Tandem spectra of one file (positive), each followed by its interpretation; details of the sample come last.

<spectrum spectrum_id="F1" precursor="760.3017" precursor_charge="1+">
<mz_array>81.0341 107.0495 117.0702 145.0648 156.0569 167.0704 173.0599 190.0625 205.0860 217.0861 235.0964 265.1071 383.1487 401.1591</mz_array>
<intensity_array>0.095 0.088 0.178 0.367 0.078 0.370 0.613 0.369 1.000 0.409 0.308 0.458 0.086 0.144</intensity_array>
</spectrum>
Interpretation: Level 2: Eleutheroside E | C34H46O18 | [M+NH4]+ | OC1C(CO)OC(Oc2c(OC)cc(C3OCC4C(c5cc(OC)c(OC6OC(CO)C(O)C(O)C6O)c(OC)c5)OCC34)cc2OC)C(O)C1O Isomers are not excluded. Collision energy 27.5.
Peak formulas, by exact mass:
  81.0341 C5H5O+
  107.0495 C7H7O+
  117.0702 C9H9+
  145.0648 C10H9O+
  167.0704 C9H11O3+
  173.0599 C11H9O2+
  190.0625 C11H10O3+•
  205.0860 C12H13O3+
  217.0861 C13H13O3+
  235.0964 C13H15O4+
  265.1071 C14H17O5+
  383.1487 C22H23O6+
  401.1591 C22H25O7+

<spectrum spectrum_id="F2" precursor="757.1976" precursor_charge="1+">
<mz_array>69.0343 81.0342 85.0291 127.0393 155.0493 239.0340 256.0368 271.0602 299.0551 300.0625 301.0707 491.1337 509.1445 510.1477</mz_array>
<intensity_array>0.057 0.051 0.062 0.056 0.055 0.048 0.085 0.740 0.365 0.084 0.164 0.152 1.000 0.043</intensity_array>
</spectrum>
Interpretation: Ion C36H37O18+, likely [M+H]+ of C36H36O18; structure open. Confidence 0.97. Collision energy 27.5.
Peak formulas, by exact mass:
  69.0343 C4H5O+
  81.0342 C5H5O+
  85.0291 C4H5O2+
  127.0393 C6H7O3+
  155.0493 C11H7O+
  271.0602 C15H11O5+
  299.0551 C16H11O6+
  301.0707 C16H13O6+
  491.1337 C27H23O9+
  509.1445 C27H25O10+

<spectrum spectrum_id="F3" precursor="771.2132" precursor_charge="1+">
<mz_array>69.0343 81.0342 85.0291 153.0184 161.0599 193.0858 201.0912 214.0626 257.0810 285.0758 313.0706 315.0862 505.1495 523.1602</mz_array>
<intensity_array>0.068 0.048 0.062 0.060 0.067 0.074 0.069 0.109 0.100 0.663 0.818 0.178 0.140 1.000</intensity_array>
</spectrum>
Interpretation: The ion is C37H39O18+. Confidence 0.98. Collision energy 27.5.
Peak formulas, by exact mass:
  69.0343 C4H5O+
  81.0342 C5H5O+
  85.0291 C4H5O2+
  153.0184 C7H5O4+
  161.0599 C10H9O2+
  193.0858 C11H13O3+
  201.0912 C13H13O2+
  214.0626 C13H10O3+•
  257.0810 C15H13O4+
  285.0758 C16H13O5+
  313.0706 C17H13O6+
  315.0862 C17H15O6+
  505.1495 C28H25O9+
  523.1602 C28H27O10+

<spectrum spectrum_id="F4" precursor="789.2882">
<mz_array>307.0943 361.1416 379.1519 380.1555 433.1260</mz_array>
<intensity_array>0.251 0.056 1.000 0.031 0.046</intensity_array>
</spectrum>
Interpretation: No annotation. Collision energy 27.5.

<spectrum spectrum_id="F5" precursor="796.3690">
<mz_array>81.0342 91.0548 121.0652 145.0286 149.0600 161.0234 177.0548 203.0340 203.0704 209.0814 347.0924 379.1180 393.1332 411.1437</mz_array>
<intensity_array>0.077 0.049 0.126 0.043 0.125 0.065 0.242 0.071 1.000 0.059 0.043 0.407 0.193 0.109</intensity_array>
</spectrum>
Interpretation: Unknown. Collision energy 27.5.

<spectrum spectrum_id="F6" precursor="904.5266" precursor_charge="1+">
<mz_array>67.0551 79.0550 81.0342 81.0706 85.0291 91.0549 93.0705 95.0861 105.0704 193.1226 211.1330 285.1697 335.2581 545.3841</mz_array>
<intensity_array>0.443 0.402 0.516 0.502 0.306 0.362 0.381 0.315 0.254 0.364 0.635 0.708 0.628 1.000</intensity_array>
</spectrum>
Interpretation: Ion C45H78NO17+, likely [M+NH4]+ of C45H74O17; structure open. Confidence 0.97. Collision energy 27.5.
Peak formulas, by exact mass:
  67.0551 C5H7+
  79.0550 C6H7+
  81.0342 C5H5O+
  81.0706 C6H9+
  85.0291 C4H5O2+
  91.0549 C7H7+
  93.0705 C7H9+
  95.0861 C7H11+
  105.0704 C8H9+
  193.1226 C12H17O2+
  211.1330 C12H19O3+
  285.1697 C15H25O5+
  335.2581 C21H35O3+
  545.3841 C33H53O6+

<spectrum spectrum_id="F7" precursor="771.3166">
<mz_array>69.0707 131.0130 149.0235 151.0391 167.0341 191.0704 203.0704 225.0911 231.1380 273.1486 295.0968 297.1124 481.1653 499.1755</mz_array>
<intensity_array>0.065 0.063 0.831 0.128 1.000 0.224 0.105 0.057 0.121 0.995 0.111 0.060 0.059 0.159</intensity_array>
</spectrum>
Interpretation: No confident match or formula. Collision energy 27.5.

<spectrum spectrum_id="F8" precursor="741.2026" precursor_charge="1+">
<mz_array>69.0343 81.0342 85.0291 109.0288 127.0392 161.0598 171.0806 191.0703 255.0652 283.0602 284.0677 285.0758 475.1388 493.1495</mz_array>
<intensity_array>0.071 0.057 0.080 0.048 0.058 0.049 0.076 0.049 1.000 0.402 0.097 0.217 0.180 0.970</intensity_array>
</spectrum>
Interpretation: Ion C36H37O17+, likely [M+H]+ of C36H36O17; structure open. Confidence 0.99. Collision energy 27.5.
Peak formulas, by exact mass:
  69.0343 C4H5O+
  81.0342 C5H5O+
  85.0291 C4H5O2+
  109.0288 C6H5O2+
  127.0392 C6H7O3+
  161.0598 C10H9O2+
  171.0806 C12H11O+
  191.0703 C11H11O3+
  255.0652 C15H11O4+
  283.0602 C16H11O5+
  285.0758 C16H13O5+
  475.1388 C27H23O8+
  493.1495 C27H25O9+

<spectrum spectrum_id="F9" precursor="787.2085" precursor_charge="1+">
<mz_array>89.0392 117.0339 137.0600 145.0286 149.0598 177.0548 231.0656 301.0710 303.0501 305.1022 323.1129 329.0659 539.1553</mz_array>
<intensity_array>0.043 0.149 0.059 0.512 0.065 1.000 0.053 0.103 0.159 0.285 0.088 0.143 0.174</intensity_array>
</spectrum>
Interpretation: Ion C37H39O19+, likely [M+H]+ of C37H38O19; structure open. Class: Flavonoids. Confidence 0.90. Collision energy 27.5.
Structure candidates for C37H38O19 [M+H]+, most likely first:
  COc1cc(C=CC(=O)OCC2OC(OC3C(Oc4c(-c5ccc(O)c(O)c5)oc5cc(O)cc(O)c5c4=O)OC(C)C(O)C3O)C(O)C(O)C2O)ccc1O (0.10)
  none of these (0.90)
Peak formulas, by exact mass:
  89.0392 C7H5+
  117.0339 C8H5O+
  137.0600 C8H9O2+
  145.0286 C9H5O2+
  149.0598 C9H9O2+
  177.0548 C10H9O3+
  231.0656 C13H11O4+
  301.0710 C16H13O6+
  303.0501 C15H11O7+
  305.1022 C16H17O6+
  323.1129 C16H19O7+
  329.0659 C17H13O7+
  539.1553 C28H27O11+

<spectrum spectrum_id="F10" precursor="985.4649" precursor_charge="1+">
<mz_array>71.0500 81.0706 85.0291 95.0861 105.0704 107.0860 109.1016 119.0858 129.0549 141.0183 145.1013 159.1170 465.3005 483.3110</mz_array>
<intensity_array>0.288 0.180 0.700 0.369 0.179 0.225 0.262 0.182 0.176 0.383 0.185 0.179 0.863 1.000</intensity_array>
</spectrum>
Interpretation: The ion is C48H73O21+. Confidence 0.99. Collision energy 27.5.
Peak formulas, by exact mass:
  71.0500 C4H7O+
  81.0706 C6H9+
  85.0291 C4H5O2+
  95.0861 C7H11+
  105.0704 C8H9+
  107.0860 C8H11+
  109.1016 C8H13+
  119.0858 C9H11+
  129.0549 C6H9O3+
  141.0183 C6H5O4+
  145.1013 C11H13+
  159.1170 C12H15+
  465.3005 C30H41O4+
  483.3110 C30H43O5+

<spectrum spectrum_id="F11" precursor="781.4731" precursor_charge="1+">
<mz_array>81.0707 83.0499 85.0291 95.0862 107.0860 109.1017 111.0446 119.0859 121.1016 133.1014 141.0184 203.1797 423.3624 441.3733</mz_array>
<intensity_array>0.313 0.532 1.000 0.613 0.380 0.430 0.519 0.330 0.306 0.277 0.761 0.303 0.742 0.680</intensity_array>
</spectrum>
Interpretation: Ion C42H69O13+, likely [M+H]+ of C42H68O13; structure open. Confidence 0.91. Collision energy 27.5.
Peak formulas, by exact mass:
  81.0707 C6H9+
  83.0499 C5H7O+
  85.0291 C4H5O2+
  95.0862 C7H11+
  107.0860 C8H11+
  109.1017 C8H13+
  111.0446 C6H7O2+
  119.0859 C9H11+
  121.1016 C9H13+
  133.1014 C10H13+
  141.0184 C6H5O4+
  203.1797 C15H23+
  423.3624 C30H47O+
  441.3733 C30H49O2+

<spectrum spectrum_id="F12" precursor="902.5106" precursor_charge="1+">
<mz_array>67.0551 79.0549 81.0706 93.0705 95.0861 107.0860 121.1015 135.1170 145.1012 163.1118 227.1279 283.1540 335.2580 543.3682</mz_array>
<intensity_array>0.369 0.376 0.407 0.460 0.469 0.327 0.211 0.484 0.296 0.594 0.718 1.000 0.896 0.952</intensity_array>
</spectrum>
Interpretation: Ion C45H76NO17+, likely [M+NH4]+ of C45H72O17; structure open. Confidence 0.93. Collision energy 27.5.
Peak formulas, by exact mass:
  67.0551 C5H7+
  79.0549 C6H7+
  81.0706 C6H9+
  93.0705 C7H9+
  95.0861 C7H11+
  107.0860 C8H11+
  121.1015 C9H13+
  135.1170 C10H15+
  145.1012 C11H13+
  163.1118 C11H15O+
  227.1279 C12H19O4+
  283.1540 C15H23O5+
  335.2580 C21H35O3+
  543.3682 C33H51O6+

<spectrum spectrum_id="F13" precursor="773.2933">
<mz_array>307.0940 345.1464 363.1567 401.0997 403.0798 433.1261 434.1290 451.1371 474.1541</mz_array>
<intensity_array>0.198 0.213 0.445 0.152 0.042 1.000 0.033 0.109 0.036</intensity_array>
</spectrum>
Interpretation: Unassigned. Collision energy 27.5.

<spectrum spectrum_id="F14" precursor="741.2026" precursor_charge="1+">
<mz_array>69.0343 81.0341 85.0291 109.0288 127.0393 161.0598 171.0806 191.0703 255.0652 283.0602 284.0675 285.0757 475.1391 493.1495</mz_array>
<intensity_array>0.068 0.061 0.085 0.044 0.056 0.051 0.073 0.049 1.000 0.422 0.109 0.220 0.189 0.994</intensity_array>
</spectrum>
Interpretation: Ion C36H37O17+, likely [M+H]+ of C36H36O17; structure open. Confidence 0.99. Collision energy 27.5.
Peak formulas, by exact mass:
  69.0343 C4H5O+
  81.0341 C5H5O+
  85.0291 C4H5O2+
  109.0288 C6H5O2+
  127.0393 C6H7O3+
  161.0598 C10H9O2+
  171.0806 C12H11O+
  191.0703 C11H11O3+
  255.0652 C15H11O4+
  283.0602 C16H11O5+
  284.0675 C16H12O5+•
  285.0757 C16H13O5+
  475.1391 C27H23O8+
  493.1495 C27H25O9+

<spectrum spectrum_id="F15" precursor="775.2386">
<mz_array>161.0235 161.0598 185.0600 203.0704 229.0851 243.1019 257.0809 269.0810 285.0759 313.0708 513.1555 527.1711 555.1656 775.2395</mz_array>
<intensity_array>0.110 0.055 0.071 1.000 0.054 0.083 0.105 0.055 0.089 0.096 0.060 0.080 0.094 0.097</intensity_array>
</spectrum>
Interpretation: Not annotated. Collision energy 27.5.

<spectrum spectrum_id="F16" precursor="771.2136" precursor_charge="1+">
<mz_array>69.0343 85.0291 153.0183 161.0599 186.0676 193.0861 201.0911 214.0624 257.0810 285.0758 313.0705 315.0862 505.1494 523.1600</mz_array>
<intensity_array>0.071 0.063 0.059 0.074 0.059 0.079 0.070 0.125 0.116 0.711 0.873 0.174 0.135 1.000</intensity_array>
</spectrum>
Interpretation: The ion is C37H39O18+. Confidence 0.98. Collision energy 27.5.
Peak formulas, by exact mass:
  69.0343 C4H5O+
  85.0291 C4H5O2+
  153.0183 C7H5O4+
  161.0599 C10H9O2+
  193.0861 C11H13O3+
  201.0911 C13H13O2+
  214.0624 C13H10O3+•
  257.0810 C15H13O4+
  285.0758 C16H13O5+
  313.0705 C17H13O6+
  315.0862 C17H15O6+
  505.1494 C28H25O9+
  523.1600 C28H27O10+

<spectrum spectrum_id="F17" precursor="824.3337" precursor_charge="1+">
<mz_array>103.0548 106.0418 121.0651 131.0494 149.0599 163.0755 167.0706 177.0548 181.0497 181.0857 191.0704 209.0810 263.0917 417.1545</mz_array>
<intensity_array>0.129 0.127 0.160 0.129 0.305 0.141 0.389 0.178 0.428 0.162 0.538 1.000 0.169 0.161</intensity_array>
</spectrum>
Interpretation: Ion C39H54NO18+, likely [M+NH4]+ of C39H50O18; structure open. Class: Lignan glycosides. Confidence 0.99. Collision energy 27.5.
Peak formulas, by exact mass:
  103.0548 C8H7+
  106.0418 C7H6O+•
  121.0651 C8H9O+
  131.0494 C9H7O+
  149.0599 C9H9O2+
  163.0755 C10H11O2+
  167.0706 C9H11O3+
  177.0548 C10H9O3+
  181.0497 C9H9O4+
  181.0857 C10H13O3+
  191.0704 C11H11O3+
  209.0810 C11H13O4+
  263.0917 C14H15O5+
  417.1545 C22H25O8+

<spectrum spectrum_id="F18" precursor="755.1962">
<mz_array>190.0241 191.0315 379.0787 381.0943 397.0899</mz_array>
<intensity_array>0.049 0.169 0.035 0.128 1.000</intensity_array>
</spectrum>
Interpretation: Unknown. Collision energy 27.5.

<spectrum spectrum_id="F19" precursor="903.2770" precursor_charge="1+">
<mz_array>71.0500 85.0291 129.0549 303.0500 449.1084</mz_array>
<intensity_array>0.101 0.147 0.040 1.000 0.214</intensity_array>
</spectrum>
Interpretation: [M+H]+ of C39H50O24: CC1OC(OCC2OC(Oc3c(-c4ccc(O)cc4)oc4cc(OC5OC(CO)C(O)C(O)C5OC5OC(C)C(O)C(O)C5O)cc(O)c4c3=O)C(O)C(O)C2O)C(O)C(O)C1O, or an isomer much like it. Confidence 0.96. Collision energy 27.5.
Peak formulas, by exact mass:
  71.0500 C4H7O+
  85.0291 C4H5O2+
  129.0549 C6H9O3+
  303.0500 C15H11O7+
  449.1084 C21H21O11+

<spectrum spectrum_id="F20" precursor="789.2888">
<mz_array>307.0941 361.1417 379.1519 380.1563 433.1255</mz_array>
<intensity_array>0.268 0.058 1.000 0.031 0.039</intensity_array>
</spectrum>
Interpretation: Not annotated. Collision energy 27.5.

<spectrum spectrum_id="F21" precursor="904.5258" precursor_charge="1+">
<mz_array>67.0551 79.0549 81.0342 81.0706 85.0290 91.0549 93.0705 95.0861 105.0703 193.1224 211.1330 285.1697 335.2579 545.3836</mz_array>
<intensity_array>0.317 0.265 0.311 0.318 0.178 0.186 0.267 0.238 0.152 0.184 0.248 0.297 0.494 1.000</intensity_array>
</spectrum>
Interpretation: Ion C45H78NO17+, likely [M+NH4]+ of C45H74O17; structure open. Confidence 0.97. Collision energy 27.5.
Peak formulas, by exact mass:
  67.0551 C5H7+
  79.0549 C6H7+
  81.0342 C5H5O+
  81.0706 C6H9+
  85.0290 C4H5O2+
  91.0549 C7H7+
  93.0705 C7H9+
  95.0861 C7H11+
  105.0703 C8H9+
  193.1224 C12H17O2+
  211.1330 C12H19O3+
  285.1697 C15H25O5+
  335.2579 C21H35O3+
  545.3836 C33H53O6+

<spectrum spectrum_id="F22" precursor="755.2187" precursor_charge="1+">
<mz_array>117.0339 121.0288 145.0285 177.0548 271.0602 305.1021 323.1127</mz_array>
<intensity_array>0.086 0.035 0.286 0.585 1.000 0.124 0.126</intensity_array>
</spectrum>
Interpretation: The ion is C37H39O17+. Confidence 1.00. Collision energy 27.5.
Peak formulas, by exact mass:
  117.0339 C8H5O+
  145.0285 C9H5O2+
  177.0548 C10H9O3+
  271.0602 C15H11O5+
  305.1021 C16H17O6+
  323.1127 C16H19O7+

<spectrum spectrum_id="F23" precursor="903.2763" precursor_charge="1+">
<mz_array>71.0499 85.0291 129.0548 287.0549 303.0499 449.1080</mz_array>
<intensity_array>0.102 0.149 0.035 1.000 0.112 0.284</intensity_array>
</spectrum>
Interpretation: C39H50O24, [M+H]+, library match (level 2). SMILES CC1OC(OCC2OC(Oc3c(-c4ccc(O)cc4)oc4cc(OC5OC(CO)C(O)C(O)C5OC5OC(C)C(O)C(O)C5O)cc(O)c4c3=O)C(O)C(O)C2O)C(O)C(O)C1O No standard was run, so an isomer is possible. Collision energy 27.5.
Peak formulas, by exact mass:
  71.0499 C4H7O+
  85.0291 C4H5O2+
  129.0548 C6H9O3+
  287.0549 C15H11O6+
  449.1080 C21H21O11+

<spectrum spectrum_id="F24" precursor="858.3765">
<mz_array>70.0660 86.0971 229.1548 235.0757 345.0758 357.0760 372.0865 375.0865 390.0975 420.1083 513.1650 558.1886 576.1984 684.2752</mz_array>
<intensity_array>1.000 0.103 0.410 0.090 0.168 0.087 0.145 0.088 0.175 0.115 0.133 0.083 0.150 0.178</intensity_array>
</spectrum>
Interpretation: Unknown. Collision energy 27.5.

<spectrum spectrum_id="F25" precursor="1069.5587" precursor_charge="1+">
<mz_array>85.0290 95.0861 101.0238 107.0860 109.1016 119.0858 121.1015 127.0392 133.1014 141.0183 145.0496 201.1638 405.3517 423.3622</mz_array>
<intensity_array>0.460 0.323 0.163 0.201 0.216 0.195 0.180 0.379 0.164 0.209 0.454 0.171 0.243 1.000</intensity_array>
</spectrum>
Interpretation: [M+H]+ of C54H84O21: Soyasaponin bg, CC1=C(O)C(=O)CC(OC2CC(C)(C)CC3C4=CCC5C6(C)CCC(OC7OC(C(=O)O)C(O)C(O)C7OC7OC(CO)C(O)C(O)C7OC7OC(C)C(O)C(O)C7O)C(C)(CO)C6CCC5(C)C4(C)CCC23C)O1, or an isomer much like it. Confidence 0.91. Collision energy 27.5.
Structure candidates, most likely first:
  Soyasaponin bg, CC1=C(O)C(=O)CC(OC2CC(C)(C)CC3C4=CCC5C6(C)CCC(OC7OC(C(=O)O)C(O)C(O)C7OC7OC(CO)C(O)C(O)C7OC7OC(C)C(O)C(O)C7O)C(C)(CO)C6CCC5(C)C4(C)CCC23C)O1 as [M+H]+ (0.22)
  Primulic acid, CC1OC(OC2C(OC3CCC4(C)C(CCC5(C)C4CC=C4C6CC(C)(C)CCC6(CO)C(O)CC45C)C3(C)C)OC(C(=O)O)C(OC3OC(COC4OC(CO)C(O)C(O)C4O)C(O)C(O)C3O)C2O)C(O)C(O)C1O as [M+H-2H2O]+ (0.03)
  none of these (0.75)
Peak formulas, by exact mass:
  85.0290 C4H5O2+
  95.0861 C7H11+
  101.0238 C4H5O3+
  107.0860 C8H11+
  109.1016 C8H13+
  119.0858 C9H11+
  121.1015 C9H13+
  127.0392 C6H7O3+
  133.1014 C10H13+
  141.0183 C6H5O4+
  145.0496 C6H9O4+
  201.1638 C15H21+
  405.3517 C30H45+
  423.3622 C30H47O+

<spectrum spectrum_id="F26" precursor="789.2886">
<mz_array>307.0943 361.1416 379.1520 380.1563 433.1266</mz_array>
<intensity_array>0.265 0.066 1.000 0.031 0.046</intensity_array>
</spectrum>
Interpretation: Not annotated. Collision energy 27.5.

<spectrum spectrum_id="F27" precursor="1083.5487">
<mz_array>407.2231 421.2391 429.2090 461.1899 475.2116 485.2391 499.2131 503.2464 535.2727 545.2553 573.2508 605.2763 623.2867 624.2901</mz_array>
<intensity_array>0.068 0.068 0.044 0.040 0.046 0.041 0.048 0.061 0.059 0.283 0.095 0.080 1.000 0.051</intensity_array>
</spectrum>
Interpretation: Not annotated. Collision energy 27.5.

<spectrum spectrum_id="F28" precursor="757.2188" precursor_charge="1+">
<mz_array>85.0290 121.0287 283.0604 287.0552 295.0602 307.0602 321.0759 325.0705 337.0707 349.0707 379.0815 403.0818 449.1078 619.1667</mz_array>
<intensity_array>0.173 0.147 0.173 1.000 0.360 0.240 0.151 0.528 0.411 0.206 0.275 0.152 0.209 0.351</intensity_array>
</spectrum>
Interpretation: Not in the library, but it fragments like Vicenin 2 (O=c1cc(-c2ccc(O)cc2)oc2c(C3OC(CO)C(O)C(O)C3O)c(O)c(C3OC(CO)C(O)C(O)C3O)c(O)c12) offset by +162.0528 = +C6H10O5. Likely C33H40O20, observed as [M+H]+. Probably a hexose added (glycoside); the site is not known. The scaffold is a hypothesis. Collision energy 27.5.
Peak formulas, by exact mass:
  85.0290 C4H5O2+
  121.0287 C7H5O2+
  283.0604 C16H11O5+
  287.0552 C15H11O6+
  295.0602 C17H11O5+
  307.0602 C18H11O5+
  321.0759 C19H13O5+
  325.0705 C18H13O6+
  337.0707 C19H13O6+
  349.0707 C20H13O6+
  379.0815 C21H15O7+
  403.0818 C23H15O7+
  449.1078 C21H21O11+
  619.1667 C29H31O15+

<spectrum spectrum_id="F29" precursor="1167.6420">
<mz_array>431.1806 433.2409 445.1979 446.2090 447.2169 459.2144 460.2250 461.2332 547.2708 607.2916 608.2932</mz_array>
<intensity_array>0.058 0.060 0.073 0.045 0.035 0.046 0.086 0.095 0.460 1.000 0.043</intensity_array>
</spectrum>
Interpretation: Unknown. Collision energy 27.5.

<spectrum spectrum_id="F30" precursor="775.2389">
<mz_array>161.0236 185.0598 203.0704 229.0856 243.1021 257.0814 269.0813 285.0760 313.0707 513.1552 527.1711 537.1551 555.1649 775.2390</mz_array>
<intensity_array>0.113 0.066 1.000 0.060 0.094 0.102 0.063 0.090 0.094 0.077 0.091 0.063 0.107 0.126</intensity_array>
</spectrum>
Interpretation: Not annotated. Collision energy 27.5.

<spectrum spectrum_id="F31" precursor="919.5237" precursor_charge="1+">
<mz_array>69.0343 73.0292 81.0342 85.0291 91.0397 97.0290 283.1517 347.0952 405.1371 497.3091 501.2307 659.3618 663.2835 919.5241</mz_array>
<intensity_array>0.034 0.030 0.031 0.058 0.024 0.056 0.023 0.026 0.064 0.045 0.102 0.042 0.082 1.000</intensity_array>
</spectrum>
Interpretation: Ion C44H80NaO18+, likely [M+Na]+ of C44H80O18; structure open. Class: Saccharolipids. Confidence 0.93. Collision energy 27.5.
Peak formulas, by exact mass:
  69.0343 C4H5O+
  73.0292 C3H5O2+
  81.0342 C5H5O+
  85.0291 C4H5O2+
  91.0397 C3H7O3+
  97.0290 C5H5O2+
  283.1517 C13H24NaO5+
  347.0952 C12H20NaO10+
  405.1371 C15H26NaO11+
  497.3091 C25H46NaO8+
  501.2307 C22H38NaO11+
  659.3618 C31H56NaO13+
  663.2835 C28H48NaO16+
  919.5241 C44H80NaO18+ (precursor)

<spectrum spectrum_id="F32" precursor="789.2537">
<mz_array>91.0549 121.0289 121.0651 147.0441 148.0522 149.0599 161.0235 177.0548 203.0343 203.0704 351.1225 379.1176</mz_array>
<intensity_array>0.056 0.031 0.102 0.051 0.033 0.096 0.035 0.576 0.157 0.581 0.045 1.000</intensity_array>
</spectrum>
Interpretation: No annotation. Collision energy 27.5.

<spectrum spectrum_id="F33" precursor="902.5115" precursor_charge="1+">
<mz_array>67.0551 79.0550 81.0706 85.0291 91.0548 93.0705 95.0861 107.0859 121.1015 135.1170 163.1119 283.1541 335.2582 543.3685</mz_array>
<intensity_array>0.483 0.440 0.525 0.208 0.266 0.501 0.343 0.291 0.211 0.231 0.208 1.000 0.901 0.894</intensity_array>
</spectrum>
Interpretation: Ion C45H76NO17+, likely [M+NH4]+ of C45H72O17; structure open. Confidence 0.94. Collision energy 27.5.
Peak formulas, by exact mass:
  67.0551 C5H7+
  79.0550 C6H7+
  81.0706 C6H9+
  85.0291 C4H5O2+
  91.0548 C7H7+
  93.0705 C7H9+
  95.0861 C7H11+
  107.0859 C8H11+
  121.1015 C9H13+
  135.1170 C10H15+
  163.1119 C11H15O+
  283.1541 C15H23O5+
  335.2582 C21H35O3+
  543.3685 C33H51O6+

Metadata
Species named by the depositors: Amorpha fruticosa
Instrument: Q Exactive
Data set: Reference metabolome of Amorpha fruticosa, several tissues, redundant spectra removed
